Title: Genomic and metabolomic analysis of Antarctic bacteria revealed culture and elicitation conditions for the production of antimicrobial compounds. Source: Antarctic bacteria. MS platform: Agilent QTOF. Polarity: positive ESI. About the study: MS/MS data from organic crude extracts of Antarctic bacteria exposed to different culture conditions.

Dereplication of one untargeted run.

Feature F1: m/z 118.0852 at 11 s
51.021 : 3% | 55.933 : 14% | 58.065 : 100% [C3H8N+] | 59.060 : 4% | 62.014 : 25% | 63.927 : 10%
Call: Composition C5H12NO2+; not identified further. (p = 0.93)

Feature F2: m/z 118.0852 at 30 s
50.011 : 14% | 54.937 : 17% | 55.933 : 11% | 58.065 : 100% [C3H8N+] | 71.931 : 3%
Call: Composition C5H12NO2+; not identified further. (p = 0.98)

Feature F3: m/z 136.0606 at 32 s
51.937 : 14% | 53.012 : 26% [C2HN2+] | 55.028 : 16% [C2H3N2+] | 55.933 : 40% | 56.936 : 12% | 60.984 : 8% | 64.004 : 19% | 65.012 : 100% [C3HN2+] | 67.027 : 5% | 69.003 : 11% | 81.934 : 15%
Call: Composition C5H6N5+; not identified further. (p = 1.00)

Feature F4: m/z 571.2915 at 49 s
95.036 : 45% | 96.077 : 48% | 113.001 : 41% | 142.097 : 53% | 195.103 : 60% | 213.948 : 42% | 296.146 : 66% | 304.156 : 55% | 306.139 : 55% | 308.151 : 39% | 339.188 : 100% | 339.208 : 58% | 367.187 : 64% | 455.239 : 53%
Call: No annotation.

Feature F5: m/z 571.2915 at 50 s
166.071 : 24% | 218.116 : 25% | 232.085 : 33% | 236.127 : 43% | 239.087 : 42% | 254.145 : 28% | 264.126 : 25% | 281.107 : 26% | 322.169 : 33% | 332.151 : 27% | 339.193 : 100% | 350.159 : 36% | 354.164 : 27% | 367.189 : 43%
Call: Unassigned.

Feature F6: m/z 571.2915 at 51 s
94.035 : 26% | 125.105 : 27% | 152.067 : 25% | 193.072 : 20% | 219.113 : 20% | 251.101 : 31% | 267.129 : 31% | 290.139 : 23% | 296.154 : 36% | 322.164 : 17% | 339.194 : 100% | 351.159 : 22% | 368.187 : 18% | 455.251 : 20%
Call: Unassigned.

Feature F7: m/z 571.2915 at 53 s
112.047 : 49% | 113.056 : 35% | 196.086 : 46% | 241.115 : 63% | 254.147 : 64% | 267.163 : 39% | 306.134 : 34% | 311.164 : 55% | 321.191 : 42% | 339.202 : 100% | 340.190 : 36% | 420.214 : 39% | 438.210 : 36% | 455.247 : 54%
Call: Not annotated.

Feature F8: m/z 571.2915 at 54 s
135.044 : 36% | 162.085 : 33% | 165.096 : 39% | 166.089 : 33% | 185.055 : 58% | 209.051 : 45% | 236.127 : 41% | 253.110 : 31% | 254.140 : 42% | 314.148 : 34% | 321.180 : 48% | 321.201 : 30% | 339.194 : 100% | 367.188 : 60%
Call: Not annotated.

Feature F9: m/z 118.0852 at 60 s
50.016 : 8% | 51.023 : 26% [C4H3+] | 56.047 : 27% | 58.066 : 100% [C3H8N+] | 102.043 : 5%
Call: Composition C5H12NO2+; not identified further. (p = 0.97)

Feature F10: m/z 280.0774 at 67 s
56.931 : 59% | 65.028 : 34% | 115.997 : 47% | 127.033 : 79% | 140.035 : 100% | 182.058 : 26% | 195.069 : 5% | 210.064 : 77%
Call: Not annotated.

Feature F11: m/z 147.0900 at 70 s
50.014 : 22% | 51.022 : 100% [C4H3+] | 53.039 : 13% [C4H5+] | 54.021 : 45% | 55.030 : 15% [C2H3N2+] | 65.037 : 16% [C5H5+] | 75.007 : 24% | 75.022 : 18% | 77.038 : 54% [C6H5+] | 80.056 : 17% | 91.038 : 15% | 91.051 : 22% | 104.046 : 23% | 132.063 : 15%
Call: Likely formula C9H10N2 ([M+H]+, ion C9H11N2+). (p = 0.96).
Possible structures for C9H10N2 [M+H]+ (probability): Dimethylbenzimidazole, Cc1cc2nc[nH]c2cc1C 12%; 2-Phenyl-2-imidazoline, c1ccc(C2=NCCN2)cc1 5%; other 83%

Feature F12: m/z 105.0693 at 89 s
50.015 : 100% | 51.023 : 49% [C4H3+] | 53.940 : 5% | 62.016 : 14% | 63.022 : 16% [C5H3+] | 74.018 : 10%
Call: Composition C8H9+; not identified further. (p = 1.00)

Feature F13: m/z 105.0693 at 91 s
50.014 : 100% | 51.022 : 52% [C4H3+] | 63.022 : 18% [C5H3+] | 64.023 : 2% | 74.012 : 6% | 75.020 : 5% | 77.036 : 8%
Call: Composition C8H9+; not identified further. (p = 1.00)

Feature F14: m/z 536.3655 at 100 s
55.053 : 6% [C4H7+] | 60.080 : 43% [C3H10N+] | 71.072 : 17% | 83.085 : 7% [C6H11+] | 86.096 : 100% [C5H12N+] | 87.100 : 8% | 95.083 : 5% | 98.984 : 17% [H4O4P+] | 104.106 : 37% [C5H14NO+] | 105.107 : 8% | 124.999 : 41% [C2H6O4P+] | 166.062 : 9% [C5H13NO3P+] | 184.069 : 12% | 376.945 : 6%
Call: [M+H]+ of LPC 19:1, C27H54NO7P. (p = 0.94)

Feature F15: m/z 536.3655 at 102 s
55.053 : 17% [C4H7+] | 60.079 : 53% [C3H10N+] | 67.052 : 12% | 69.069 : 14% [C5H9+] | 71.071 : 46% | 81.067 : 9% | 86.095 : 100% [C5H12N+] | 87.098 : 13% | 98.981 : 21% | 104.107 : 40% [C5H14NO+] | 105.110 : 11% | 124.999 : 62% [C2H6O4P+] | 166.060 : 11% | 184.071 : 14% [C5H15NO4P+]
Call: [M+H]+ of LPC 19:1, C27H54NO7P. (p = 0.94)

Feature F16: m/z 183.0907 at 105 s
51.022 : 95% [C4H3+] | 53.038 : 25% [C4H5+] | 62.013 : 46% | 63.022 : 83% [C5H3+] | 65.038 : 33% [C5H5+] | 75.023 : 26% | 77.039 : 100% [C6H5+] | 78.043 : 24% | 89.038 : 55% [C7H5+] | 113.037 : 32% [C9H5+] | 114.042 : 28% | 127.052 : 63% | 139.053 : 28% [C11H7+] | 140.049 : 67% [C10H6N+]
Call: Likely formula C12H10N2 ([M+H]+, ion C12H11N2+). (p = 0.95).
Possible structures for C12H10N2 [M+H]+ (probability): 5,10-dihydrophenazine, c1ccc2c(c1)Nc1ccccc1N2 7%; 9H-carbazol-3-amine, Nc1ccc2[nH]c3ccccc3c2c1 5%; other 88%

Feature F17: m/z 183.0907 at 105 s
51.021 : 39% [C4H3+] | 53.037 : 35% [C4H5+] | 63.023 : 100% [C5H3+] | 65.039 : 32% [C5H5+] | 77.037 : 90% [C6H5+] | 89.037 : 56% [C7H5+] | 89.049 : 24% | 101.037 : 47% [C8H5+] | 113.036 : 28% | 127.052 : 32% | 128.052 : 62% | 139.053 : 75% [C11H7+] | 140.050 : 42% [C10H6N+] | 153.050 : 27%
Call: Likely formula C12H10N2 ([M+H]+, ion C12H11N2+). (p = 0.96).
Possible structures for C12H10N2 [M+H]+ (probability): 5,10-dihydrophenazine, c1ccc2c(c1)Nc1ccccc1N2 7%; 9H-carbazol-3-amine, Nc1ccc2[nH]c3ccccc3c2c1 5%; other 88%

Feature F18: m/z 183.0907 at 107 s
51.022 : 38% [C4H3+] | 52.029 : 36% | 53.037 : 38% [C4H5+] | 63.023 : 44% [C5H3+] | 75.023 : 49% | 77.037 : 100% [C6H5+] | 89.038 : 58% [C7H5+] | 102.045 : 31% | 103.053 : 28% [C8H7+] | 113.036 : 57% | 125.034 : 25% | 127.052 : 48% | 139.049 : 42% | 140.051 : 44%
Call: Likely formula C12H10N2 ([M+H]+, ion C12H11N2+). (p = 0.97)

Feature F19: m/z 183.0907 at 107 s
51.022 : 100% [C4H3+] | 53.037 : 36% [C4H5+] | 63.022 : 48% [C5H3+] | 65.038 : 67% [C5H5+] | 77.039 : 42% [C6H5+] | 89.037 : 45% [C7H5+] | 101.038 : 38% [C8H5+] | 102.045 : 26% | 114.037 : 43% | 127.053 : 27% [C10H7+] | 128.047 : 49% | 139.050 : 66% | 140.052 : 38% | 154.062 : 41%
Call: Likely formula C12H10N2 ([M+H]+, ion C12H11N2+). (p = 0.95).
Possible structures for C12H10N2 [M+H]+ (probability): 5,10-dihydrophenazine, c1ccc2c(c1)Nc1ccccc1N2 15%; other 85%

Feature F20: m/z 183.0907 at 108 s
51.022 : 43% [C4H3+] | 63.022 : 67% [C5H3+] | 65.037 : 25% | 75.023 : 88% | 77.039 : 34% [C6H5+] | 80.051 : 33% | 87.022 : 32% | 89.037 : 100% [C7H5+] | 113.035 : 28% | 115.054 : 33% [C9H7+] | 127.050 : 50% | 139.050 : 50% | 140.048 : 29% [C10H6N+] | 153.054 : 31%
Call: Likely formula C12H10N2 ([M+H]+, ion C12H11N2+). (p = 0.95).
Possible structures for C12H10N2 [M+H]+ (probability): 5,10-dihydrophenazine, c1ccc2c(c1)Nc1ccccc1N2 7%; 9H-carbazol-3-amine, Nc1ccc2[nH]c3ccccc3c2c1 5%; other 88%

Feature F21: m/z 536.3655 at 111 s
55.053 : 13% [C4H7+] | 56.051 : 7% [C3H6N+] | 60.080 : 35% [C3H10N+] | 69.069 : 8% [C5H9+] | 71.073 : 21% | 86.095 : 100% [C5H12N+] | 87.101 : 11% | 93.066 : 3% | 98.982 : 9% | 104.106 : 52% [C5H14NO+] | 105.109 : 5% | 124.998 : 48% [C2H6O4P+] | 166.058 : 11% | 184.072 : 14% [C5H15NO4P+]
Call: [M+H]+ of LPC 19:1, C27H54NO7P. (p = 0.96)

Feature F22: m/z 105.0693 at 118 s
50.014 : 76% | 51.023 : 100% [C4H3+] | 52.025 : 17% | 59.995 : 11% | 61.086 : 7% | 63.021 : 9% | 74.011 : 25%
Call: Composition C8H9+; not identified further. (p = 1.00)

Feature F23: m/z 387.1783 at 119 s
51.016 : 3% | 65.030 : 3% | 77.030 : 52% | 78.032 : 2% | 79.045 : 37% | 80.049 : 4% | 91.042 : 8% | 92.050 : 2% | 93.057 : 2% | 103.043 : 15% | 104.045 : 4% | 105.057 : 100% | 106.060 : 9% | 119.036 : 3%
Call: Not annotated.

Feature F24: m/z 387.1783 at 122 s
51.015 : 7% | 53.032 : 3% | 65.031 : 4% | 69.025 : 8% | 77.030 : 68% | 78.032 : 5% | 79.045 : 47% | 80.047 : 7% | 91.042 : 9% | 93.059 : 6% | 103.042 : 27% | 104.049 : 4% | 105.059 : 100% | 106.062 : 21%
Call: Not annotated.

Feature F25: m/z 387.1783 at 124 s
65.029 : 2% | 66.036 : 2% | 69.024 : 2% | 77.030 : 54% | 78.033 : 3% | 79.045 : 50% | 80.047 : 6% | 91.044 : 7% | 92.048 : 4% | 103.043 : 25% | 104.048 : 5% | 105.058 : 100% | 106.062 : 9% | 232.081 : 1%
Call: No annotation.

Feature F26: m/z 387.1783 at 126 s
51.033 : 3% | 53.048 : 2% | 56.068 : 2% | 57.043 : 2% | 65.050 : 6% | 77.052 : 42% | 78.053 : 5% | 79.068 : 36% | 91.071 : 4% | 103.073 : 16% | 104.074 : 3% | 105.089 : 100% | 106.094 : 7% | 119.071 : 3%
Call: Unknown.

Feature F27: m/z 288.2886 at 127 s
55.040 : 33% | 55.053 : 57% [C4H7+] | 56.949 : 11% | 57.069 : 100% [C4H9+] | 58.065 : 54% [C3H8N+] | 68.048 : 12% [C4H6N+] | 70.064 : 60% [C4H8N+] | 77.037 : 33% | 88.073 : 45% | 261.937 : 18% | 283.159 : 23%
Call: Composition C17H38NO2+; not identified further. (p = 1.00)

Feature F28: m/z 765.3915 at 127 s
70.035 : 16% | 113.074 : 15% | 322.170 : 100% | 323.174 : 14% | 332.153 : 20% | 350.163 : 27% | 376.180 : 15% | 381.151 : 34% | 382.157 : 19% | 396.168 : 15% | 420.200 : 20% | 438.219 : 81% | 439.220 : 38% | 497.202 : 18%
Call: No confident match or formula.

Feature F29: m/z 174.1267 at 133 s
51.022 : 51% [C4H3+] | 63.022 : 23% [C5H3+] | 65.038 : 63% [C5H5+] | 67.042 : 10% | 74.014 : 12% | 75.020 : 12% | 76.029 : 11% | 77.039 : 100% [C6H5+] | 78.038 : 9% | 89.038 : 54% [C7H5+] | 90.045 : 10% | 91.052 : 18% | 101.038 : 10% [C8H5+] | 115.052 : 45%
Call: Composition C12H16N+; not identified further. (p = 1.00)

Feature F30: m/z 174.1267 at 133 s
51.022 : 59% [C4H3+] | 63.022 : 18% [C5H3+] | 65.039 : 75% [C5H5+] | 73.005 : 24% | 74.014 : 70% | 75.022 : 73% | 77.037 : 100% [C6H5+] | 89.038 : 43% [C7H5+] | 90.042 : 19% | 91.053 : 31% [C7H7+] | 115.052 : 48% [C9H7+] | 116.052 : 23% | 129.056 : 21% | 143.068 : 19%
Call: Composition C12H16N+; not identified further. (p = 1.00)
